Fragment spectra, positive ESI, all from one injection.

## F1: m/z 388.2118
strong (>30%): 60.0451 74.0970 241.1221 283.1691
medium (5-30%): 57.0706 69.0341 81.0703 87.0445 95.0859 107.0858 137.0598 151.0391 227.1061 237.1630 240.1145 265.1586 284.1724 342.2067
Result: Composition C22H30NO5+; not identified further. Likely class: Prenol lipids. Eluted at 6.7 min.
Peaks:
  m/z 342.2067 C21H28NO3+ loss of CH2O2
  m/z 283.1691 C19H23O2+
  m/z 265.1586 C19H21O+
  m/z 241.1221 C16H17O2+
  m/z 240.1145 C16H16O2+•
  m/z 151.0391 C8H7O3+
  m/z 137.0598 C8H9O2+
  m/z 107.0858 C8H11+
  m/z 95.0859 C7H11+
  m/z 87.0445 C4H7O2+
  m/z 81.0703 C6H9+
  m/z 74.0970 C4H12N+
  m/z 69.0341 C4H5O+
  m/z 60.0451 C2H6NO+
  m/z 57.0706 C4H9+

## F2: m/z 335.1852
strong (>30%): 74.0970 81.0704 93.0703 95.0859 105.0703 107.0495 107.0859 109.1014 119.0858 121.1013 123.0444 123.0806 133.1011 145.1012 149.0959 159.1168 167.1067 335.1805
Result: Composition C19H27O5+; not identified further. Eluted at 6.8 min.
Peaks:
  m/z 167.1067 C10H15O2+
  m/z 123.0444 C7H7O2+
  m/z 119.0858 C9H11+
  m/z 109.1014 C8H13+
  m/z 107.0859 C8H11+
  m/z 107.0495 C7H7O+
  m/z 105.0703 C8H9+
  m/z 95.0859 C7H11+
  m/z 93.0703 C7H9+
  m/z 81.0704 C6H9+

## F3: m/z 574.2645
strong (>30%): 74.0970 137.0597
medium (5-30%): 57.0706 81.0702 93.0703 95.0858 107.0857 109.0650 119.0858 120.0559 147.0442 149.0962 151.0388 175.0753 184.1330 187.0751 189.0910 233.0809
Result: Composition C30H40NO10+; not identified further. Eluted at 6.8 min.
Peaks:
  m/z 233.0809 C13H13O4+
  m/z 189.0910 C12H13O2+
  m/z 187.0751 C12H11O2+
  m/z 184.1330 C10H18NO2+
  m/z 175.0753 C11H11O2+
  m/z 151.0388 C8H7O3+
  m/z 147.0442 C9H7O2+
  m/z 137.0597 C8H9O2+
  m/z 119.0858 C9H11+
  m/z 109.0650 C7H9O+
  m/z 107.0857 C8H11+
  m/z 95.0858 C7H11+
  m/z 93.0703 C7H9+
  m/z 81.0702 C6H9+
  m/z 57.0706 C4H9+

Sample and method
Source given for the study: environmental samples
MS platform: Q Exactive HF
Preparation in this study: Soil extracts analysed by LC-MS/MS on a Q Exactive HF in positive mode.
Sample metadata: material: forest soil; method: positive mode LC-MS/MS, Q Exactive HF; setting: forest
Study: Tuebingen Forest Soil Meta-Metabolome
MassIVE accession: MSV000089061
